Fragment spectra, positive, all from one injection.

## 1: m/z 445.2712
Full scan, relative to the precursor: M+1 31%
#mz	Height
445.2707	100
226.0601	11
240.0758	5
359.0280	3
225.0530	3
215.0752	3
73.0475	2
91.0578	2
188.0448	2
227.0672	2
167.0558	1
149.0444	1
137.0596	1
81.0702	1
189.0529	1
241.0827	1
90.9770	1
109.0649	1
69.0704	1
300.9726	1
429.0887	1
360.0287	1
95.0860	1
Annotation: C28H38NaO3+; most likely C28H38O3 as [M+Na]+. No structure assigned. Confidence 0.93. Retention 10.5 min. Collision energy 40.
Assigned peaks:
- 445.2707: C28H38NaO3+ (precursor)
- 240.0758: C13H13NaO3+•
- 226.0601: C12H11NaO3+•
- 225.0530: C12H10NaO3+
- 189.0529: C9H10NaO3+
- 188.0448: C9H9NaO3+•
- 137.0596: C8H9O2+
- 109.0649: C7H9O+
- 95.0860: C7H11+
- 81.0702: C6H9+
- 69.0704: C5H9+

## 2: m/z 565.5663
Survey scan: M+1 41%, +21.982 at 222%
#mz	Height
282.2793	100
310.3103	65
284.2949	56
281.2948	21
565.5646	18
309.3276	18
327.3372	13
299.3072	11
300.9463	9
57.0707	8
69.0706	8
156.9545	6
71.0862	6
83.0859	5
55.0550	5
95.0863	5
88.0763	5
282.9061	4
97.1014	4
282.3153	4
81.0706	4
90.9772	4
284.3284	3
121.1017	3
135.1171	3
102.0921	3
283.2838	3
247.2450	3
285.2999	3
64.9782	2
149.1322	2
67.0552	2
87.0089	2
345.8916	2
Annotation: C36H73N2O2+; most likely C36H72N2O2 as [M+H]+. No structure assigned. Confidence 0.96. Retention 10.5 min. Collision energy 40.
Assigned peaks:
- 565.5646: C36H73N2O2+ (precursor)
- 327.3372: C20H43N2O+
- 310.3103: C20H40NO+
- 309.3276: C20H41N2+
- 299.3072: C18H39N2O+
- 284.2949: C18H38NO+
- 282.3153: C19H40N+
- 282.2793: C18H36NO+
- 281.2948: C18H37N2+
- 97.1014: C7H13+
- 95.0863: C7H11+
- 88.0763: C4H10NO+
- 83.0859: C6H11+
- 81.0706: C6H9+
- 71.0862: C5H11+
- 69.0706: C5H9+
- 57.0707: C4H9+
- 55.0550: C4H7+
Chance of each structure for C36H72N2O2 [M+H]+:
- N-[2-(hexadecanoylamino)ethyl]octadecanamide, CCCCCCCCCCCCCCCCCC(=O)NCCNC(=O)CCCCCCCCCCCCCCC, p=10%
- CCCCCCCCCCCCCCCCCC(=O)NC(C)NC(=O)CCCCCCCCCCCCCCC (in silico), p=9%
- CCCCCCCCCCCCCCCCCC(=O)NCCCCCCCCCCCCCCCCCC(N)=O (in silico), p=4%
- something else, p=77%

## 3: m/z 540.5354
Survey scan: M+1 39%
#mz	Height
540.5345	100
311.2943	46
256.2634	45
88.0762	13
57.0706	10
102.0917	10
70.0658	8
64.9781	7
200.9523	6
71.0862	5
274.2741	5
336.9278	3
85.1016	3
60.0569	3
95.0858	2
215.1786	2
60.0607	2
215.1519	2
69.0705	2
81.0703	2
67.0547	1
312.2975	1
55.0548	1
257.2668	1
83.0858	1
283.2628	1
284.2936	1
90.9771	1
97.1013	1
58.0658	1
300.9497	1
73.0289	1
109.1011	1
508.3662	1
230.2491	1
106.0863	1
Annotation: Ion formula C34H70NO3+; adduct and structure open. Confidence 0.98. Retention 10.5 min. Collision energy 40.
Assigned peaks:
- 540.5345: C34H70NO3+ (precursor)
- 311.2943: C20H39O2+
- 274.2741: C16H36NO2+
- 256.2634: C16H34NO+
- 102.0917: C5H12NO+
- 95.0858: C7H11+
- 88.0762: C4H10NO+
- 85.1016: C6H13+
- 71.0862: C5H11+
- 70.0658: C4H8N+
- 69.0705: C5H9+
- 57.0706: C4H9+
Chance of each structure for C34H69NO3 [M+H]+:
- 2-[dodecyl(2-hydroxyethyl)amino]ethyl octadecanoate, CCCCCCCCCCCCCCCCCC(=O)OCCN(CCO)CCCCCCCCCCCC, p=14%
- something else, p=86%

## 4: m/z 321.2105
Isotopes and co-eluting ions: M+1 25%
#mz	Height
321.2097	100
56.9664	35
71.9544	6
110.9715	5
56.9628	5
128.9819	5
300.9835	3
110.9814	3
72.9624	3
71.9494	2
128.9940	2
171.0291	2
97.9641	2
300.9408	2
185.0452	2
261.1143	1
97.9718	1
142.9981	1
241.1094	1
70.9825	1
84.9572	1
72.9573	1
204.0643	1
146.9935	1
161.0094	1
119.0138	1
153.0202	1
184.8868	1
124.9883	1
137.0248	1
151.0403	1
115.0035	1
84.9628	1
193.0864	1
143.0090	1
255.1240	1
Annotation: No annotation. Retention 10.6 min. Collision energy 40.

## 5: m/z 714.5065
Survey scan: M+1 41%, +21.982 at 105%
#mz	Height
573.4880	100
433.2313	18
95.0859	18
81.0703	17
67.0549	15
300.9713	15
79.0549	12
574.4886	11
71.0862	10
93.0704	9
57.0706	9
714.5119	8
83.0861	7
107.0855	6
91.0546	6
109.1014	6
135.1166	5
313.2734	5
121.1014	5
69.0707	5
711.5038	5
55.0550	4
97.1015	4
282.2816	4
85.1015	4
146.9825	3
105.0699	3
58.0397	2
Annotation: Ion formula C39H73NO8P+; adduct and structure open. Likely class: Glycerophospholipids. Confidence 0.98. Retention 10.6 min. Collision energy 40.
Assigned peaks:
- 714.5119: C39H73NO8P+ (precursor)
- 573.4880: C37H65O4+
- 313.2734: C19H37O3+
- 135.1166: C10H15+
- 121.1014: C9H13+
- 109.1014: C8H13+
- 107.0855: C8H11+
- 97.1015: C7H13+
- 95.0859: C7H11+
- 93.0704: C7H9+
- 91.0546: C7H7+
- 83.0861: C6H11+
- 81.0703: C6H9+
- 79.0549: C6H7+
- 71.0862: C5H11+
- 69.0707: C5H9+
- 67.0549: C5H7+
- 57.0706: C4H9+
- 55.0550: C4H7+

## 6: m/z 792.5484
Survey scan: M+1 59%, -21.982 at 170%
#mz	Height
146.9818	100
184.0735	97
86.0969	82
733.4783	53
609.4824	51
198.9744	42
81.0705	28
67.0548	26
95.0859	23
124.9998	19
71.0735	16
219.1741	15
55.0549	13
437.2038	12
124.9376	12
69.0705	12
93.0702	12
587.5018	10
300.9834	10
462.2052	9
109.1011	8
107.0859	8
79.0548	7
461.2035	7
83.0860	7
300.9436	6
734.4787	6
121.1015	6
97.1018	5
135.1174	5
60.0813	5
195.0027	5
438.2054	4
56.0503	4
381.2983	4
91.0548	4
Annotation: Ion formula C43H80NNaO8P+; adduct and structure open. Likely class: Glycerophospholipids. Another ion of the same compound would help confirm this. Confidence 0.91. Retention 10.6 min. Collision energy 40.
Assigned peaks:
- 733.4783: C40H71NaO8P+ loss of C3H9N
- 587.5018: C36H68NaO4+
- 381.2983: C21H42NaO4+
- 219.1741: C15H23O+
- 195.0027: C3H9NaO6P+
- 146.9818: C2H5NaO4P+
- 135.1174: C10H15+
- 121.1015: C9H13+
- 109.1011: C8H13+
- 107.0859: C8H11+
- 97.1018: C7H13+
- 95.0859: C7H11+
- 93.0702: C7H9+
- 91.0548: C7H7+
- 86.0969: C5H12N+
- 83.0860: C6H11+
- 81.0705: C6H9+
- 79.0548: C6H7+
- 69.0705: C5H9+
- 67.0548: C5H7+
- 60.0813: C3H10N+
- 56.0503: C3H6N+
- 55.0549: C4H7+

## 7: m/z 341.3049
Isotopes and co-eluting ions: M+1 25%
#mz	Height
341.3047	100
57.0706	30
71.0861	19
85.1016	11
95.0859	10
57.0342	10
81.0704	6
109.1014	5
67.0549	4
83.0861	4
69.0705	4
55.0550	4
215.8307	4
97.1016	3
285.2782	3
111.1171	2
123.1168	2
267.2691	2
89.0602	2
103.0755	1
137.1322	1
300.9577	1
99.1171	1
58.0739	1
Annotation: Ion formula C21H41O3+; adduct and structure open. Likely class: Glycerolipids. Confidence 1.00. Retention 10.6 min. Collision energy 40.
Assigned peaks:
- 341.3047: C21H41O3+ (precursor)
- 285.2782: C18H37O2+ loss of C3H4O
- 267.2691: C18H35O+ loss of C3H6O2
- 123.1168: C9H15+
- 111.1171: C8H15+
- 109.1014: C8H13+
- 97.1016: C7H13+
- 95.0859: C7H11+
- 85.1016: C6H13+
- 83.0861: C6H11+
- 81.0704: C6H9+
- 71.0861: C5H11+
- 69.0705: C5H9+
- 67.0549: C5H7+
- 57.0706: C4H9+
- 57.0342: C3H5O+
- 55.0550: C4H7+

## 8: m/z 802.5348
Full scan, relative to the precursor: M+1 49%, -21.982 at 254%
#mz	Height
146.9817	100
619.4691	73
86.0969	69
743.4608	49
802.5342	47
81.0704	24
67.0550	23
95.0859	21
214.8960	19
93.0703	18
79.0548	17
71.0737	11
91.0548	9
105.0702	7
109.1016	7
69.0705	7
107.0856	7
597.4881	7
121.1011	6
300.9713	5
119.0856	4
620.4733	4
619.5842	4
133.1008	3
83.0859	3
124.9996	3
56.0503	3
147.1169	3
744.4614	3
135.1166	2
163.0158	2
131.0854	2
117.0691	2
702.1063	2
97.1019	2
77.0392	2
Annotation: Ion formula C44H78NNaO8P+; adduct and structure open. Likely class: Glycerophospholipids. Confidence 0.94. Retention 10.6 min. Collision energy 40.
Assigned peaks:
- 802.5342: C44H78NNaO8P+ (precursor)
- 743.4608: C41H69NaO8P+ loss of C3H9N
- 146.9817: C2H5NaO4P+
- 121.1011: C9H13+
- 119.0856: C9H11+
- 109.1016: C8H13+
- 107.0856: C8H11+
- 105.0702: C8H9+
- 95.0859: C7H11+
- 93.0703: C7H9+
- 91.0548: C7H7+
- 86.0969: C5H12N+
- 81.0704: C6H9+
- 79.0548: C6H7+
- 69.0705: C5H9+
- 67.0550: C5H7+

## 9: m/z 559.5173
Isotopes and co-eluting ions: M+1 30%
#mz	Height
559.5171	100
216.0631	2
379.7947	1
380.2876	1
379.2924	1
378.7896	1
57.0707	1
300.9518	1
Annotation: Unassigned. Retention 10.7 min. Collision energy 40.

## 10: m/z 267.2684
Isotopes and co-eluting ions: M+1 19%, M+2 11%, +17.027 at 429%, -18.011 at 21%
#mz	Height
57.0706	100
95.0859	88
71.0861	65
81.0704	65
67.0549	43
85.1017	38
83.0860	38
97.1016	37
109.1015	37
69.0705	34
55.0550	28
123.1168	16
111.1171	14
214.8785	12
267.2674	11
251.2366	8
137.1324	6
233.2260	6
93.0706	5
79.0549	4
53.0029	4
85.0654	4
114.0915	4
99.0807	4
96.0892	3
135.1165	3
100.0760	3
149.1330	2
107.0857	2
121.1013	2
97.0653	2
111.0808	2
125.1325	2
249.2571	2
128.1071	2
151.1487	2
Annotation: Ion formula C18H35O+; adduct and structure open. Confidence 1.00. Retention 10.7 min. Collision energy 40.
Assigned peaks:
- 267.2674: C18H35O+ (precursor)
- 251.2366: C17H31O+ loss of CH4
- 233.2260: C17H29+ loss of CH6O
- 137.1324: C10H17+
- 123.1168: C9H15+
- 111.1171: C8H15+
- 109.1015: C8H13+
- 97.1016: C7H13+
- 95.0859: C7H11+
- 93.0706: C7H9+
- 85.1017: C6H13+
- 83.0860: C6H11+
- 81.0704: C6H9+
- 79.0549: C6H7+
- 71.0861: C5H11+
- 69.0705: C5H9+
- 67.0549: C5H7+
- 57.0706: C4H9+
- 55.0550: C4H7+

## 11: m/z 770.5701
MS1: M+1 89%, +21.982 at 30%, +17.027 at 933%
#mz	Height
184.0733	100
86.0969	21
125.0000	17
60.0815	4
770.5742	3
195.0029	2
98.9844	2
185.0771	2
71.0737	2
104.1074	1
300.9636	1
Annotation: Ion formula C43H81NO8P+; adduct and structure open. Likely class: Glycerophospholipids. Confidence 1.00. Retention 10.7 min. Collision energy 40.
Assigned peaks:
- 770.5742: C43H81NO8P+ (precursor)
- 184.0733: C5H15NO4P+
- 125.0000: C2H6O4P+
- 86.0969: C5H12N+

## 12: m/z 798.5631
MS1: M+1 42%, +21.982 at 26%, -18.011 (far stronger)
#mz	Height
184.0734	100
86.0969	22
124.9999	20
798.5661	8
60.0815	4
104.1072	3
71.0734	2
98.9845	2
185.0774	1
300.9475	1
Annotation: Lipid PC 36:4;O (C44H80NO9P, [M+H]+); chains and positions are not fixed. Confidence 0.96. Retention 10.7 min. Collision energy 40.
Assigned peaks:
- 798.5661: C44H81NO9P+ (precursor)
- 184.0734: C5H15NO4P+
- 124.9999: C2H6O4P+
- 86.0969: C5H12N+

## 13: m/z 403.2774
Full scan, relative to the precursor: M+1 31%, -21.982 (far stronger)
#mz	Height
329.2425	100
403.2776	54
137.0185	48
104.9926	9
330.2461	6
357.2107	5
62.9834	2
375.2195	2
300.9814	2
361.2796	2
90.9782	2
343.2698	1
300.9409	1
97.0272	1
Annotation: No confident match or formula. Retention 10.7 min. Collision energy 40.

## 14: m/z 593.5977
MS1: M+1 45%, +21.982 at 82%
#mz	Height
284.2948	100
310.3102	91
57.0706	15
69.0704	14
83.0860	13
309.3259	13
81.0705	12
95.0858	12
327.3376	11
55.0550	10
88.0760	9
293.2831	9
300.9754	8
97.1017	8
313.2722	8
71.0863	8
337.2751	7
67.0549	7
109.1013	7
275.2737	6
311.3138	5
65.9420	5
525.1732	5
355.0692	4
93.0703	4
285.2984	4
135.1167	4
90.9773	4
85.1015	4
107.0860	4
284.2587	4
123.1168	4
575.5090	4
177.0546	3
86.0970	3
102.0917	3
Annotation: C38H77N2O2+; most likely C38H76N2O2 as [M+H]+. No structure assigned. Confidence 0.93. Retention 10.7 min. Collision energy 40.
Assigned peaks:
- 327.3376: C20H43N2O+
- 310.3102: C20H40NO+
- 309.3259: C20H41N2+
- 284.2948: C18H38NO+
- 275.2737: C20H35+
- 109.1013: C8H13+
- 97.1017: C7H13+
- 95.0858: C7H11+
- 93.0703: C7H9+
- 88.0760: C4H10NO+
- 83.0860: C6H11+
- 81.0705: C6H9+
- 71.0863: C5H11+
- 69.0704: C5H9+
- 67.0549: C5H7+
- 57.0706: C4H9+
- 55.0550: C4H7+

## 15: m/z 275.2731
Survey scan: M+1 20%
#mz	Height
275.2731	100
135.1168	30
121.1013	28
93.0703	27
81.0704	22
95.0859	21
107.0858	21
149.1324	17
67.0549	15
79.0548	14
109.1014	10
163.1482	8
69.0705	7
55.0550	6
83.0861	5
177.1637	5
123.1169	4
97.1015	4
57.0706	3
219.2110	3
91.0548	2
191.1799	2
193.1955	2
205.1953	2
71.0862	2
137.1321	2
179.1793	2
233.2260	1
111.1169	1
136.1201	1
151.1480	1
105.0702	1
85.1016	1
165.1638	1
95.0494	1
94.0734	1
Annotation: Ion formula C20H35+; adduct and structure open. Confidence 1.00. Retention 10.7 min. Collision energy 40.
Assigned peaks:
- 275.2731: C20H35+ (precursor)
- 233.2260: C17H29+ loss of C3H6
- 219.2110: C16H27+ loss of C4H8
- 205.1953: C15H25+ loss of C5H10
- 193.1955: C14H25+ loss of C6H10
- 191.1799: C14H23+ loss of C6H12
- 179.1793: C13H23+ loss of C7H12
- 177.1637: C13H21+ loss of C7H14
- 163.1482: C12H19+
- 149.1324: C11H17+
- 137.1321: C10H17+
- 135.1168: C10H15+
- 123.1169: C9H15+
- 121.1013: C9H13+
- 111.1169: C8H15+
- 109.1014: C8H13+
- 107.0858: C8H11+
- 97.1015: C7H13+
- 95.0859: C7H11+
- 93.0703: C7H9+
- 91.0548: C7H7+
- 83.0861: C6H11+
- 81.0704: C6H9+
- 79.0548: C6H7+
- 71.0862: C5H11+
- 69.0705: C5H9+
- 67.0549: C5H7+
- 57.0706: C4H9+
- 55.0550: C4H7+

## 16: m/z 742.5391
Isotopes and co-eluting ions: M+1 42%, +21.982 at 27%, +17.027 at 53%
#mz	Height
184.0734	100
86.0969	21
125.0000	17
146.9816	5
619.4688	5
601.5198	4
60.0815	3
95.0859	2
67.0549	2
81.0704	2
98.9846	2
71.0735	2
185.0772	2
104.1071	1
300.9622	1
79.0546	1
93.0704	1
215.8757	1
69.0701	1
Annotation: Lipid PE 36:3 (C41H76NO8P, [M+H]+); chains and positions are not fixed. Confidence 0.97. Retention 10.7 min. Collision energy 40.
Assigned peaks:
- 619.4688: C34H68O7P+
- 184.0734: C5H15NO4P+
- 125.0000: C2H6O4P+
- 86.0969: C5H12N+

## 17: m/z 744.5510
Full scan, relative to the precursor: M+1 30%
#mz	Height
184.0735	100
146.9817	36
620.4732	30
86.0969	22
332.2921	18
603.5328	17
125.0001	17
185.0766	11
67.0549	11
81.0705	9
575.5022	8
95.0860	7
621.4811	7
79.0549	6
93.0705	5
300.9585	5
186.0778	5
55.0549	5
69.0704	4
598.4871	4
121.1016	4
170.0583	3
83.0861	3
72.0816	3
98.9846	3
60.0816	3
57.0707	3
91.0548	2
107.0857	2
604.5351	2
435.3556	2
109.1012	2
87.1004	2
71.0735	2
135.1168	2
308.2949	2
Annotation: Ion formula C41H79NO8P+; adduct and structure open. Likely class: Glycerophospholipids. Confidence 0.99. Retention 10.7 min. Collision energy 40.
Assigned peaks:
- 598.4871: C38H64NO4+
- 575.5022: C37H67O4+
- 184.0735: C5H15NO4P+
- 125.0001: C2H6O4P+
- 95.0860: C7H11+
- 93.0705: C7H9+
- 86.0969: C5H12N+
- 81.0705: C6H9+
- 79.0549: C6H7+
- 69.0704: C5H9+
- 67.0549: C5H7+
- 55.0549: C4H7+

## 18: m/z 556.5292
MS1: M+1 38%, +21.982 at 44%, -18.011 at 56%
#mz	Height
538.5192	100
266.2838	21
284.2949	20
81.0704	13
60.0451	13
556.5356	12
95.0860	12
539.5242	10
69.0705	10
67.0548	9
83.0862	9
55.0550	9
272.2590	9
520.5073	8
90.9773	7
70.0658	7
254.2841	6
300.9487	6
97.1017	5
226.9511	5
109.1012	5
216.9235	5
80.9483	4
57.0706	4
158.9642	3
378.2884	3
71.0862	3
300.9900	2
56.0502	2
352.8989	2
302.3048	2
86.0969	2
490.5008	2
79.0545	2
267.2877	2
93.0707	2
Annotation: C34H70NO4+; most likely C34H69NO4 as [M+H]+. No structure assigned. Likely class: Sphingolipids. Confidence 0.96. Retention 10.8 min. Collision energy 40.
Assigned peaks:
- 556.5356: C34H70NO4+ (precursor)
- 538.5192: C34H68NO3+ loss of H2O
- 284.2949: C18H38NO+
- 272.2590: C16H34NO2+
- 266.2838: C18H36N+
- 254.2841: C17H36N+
- 109.1012: C8H13+
- 97.1017: C7H13+
- 95.0860: C7H11+
- 83.0862: C6H11+
- 81.0704: C6H9+
- 70.0658: C4H8N+
- 69.0705: C5H9+
- 67.0548: C5H7+
- 60.0451: C2H6NO+
- 57.0706: C4H9+
- 55.0550: C4H7+

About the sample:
Sample origin: Triticum aestivum
Instrument: Thermo Q Exactive HF-X Orbitrap
Extract: 80% methanol
Method: positive polarity, C18
Strain: Zhengmai 7698
Material: grain
This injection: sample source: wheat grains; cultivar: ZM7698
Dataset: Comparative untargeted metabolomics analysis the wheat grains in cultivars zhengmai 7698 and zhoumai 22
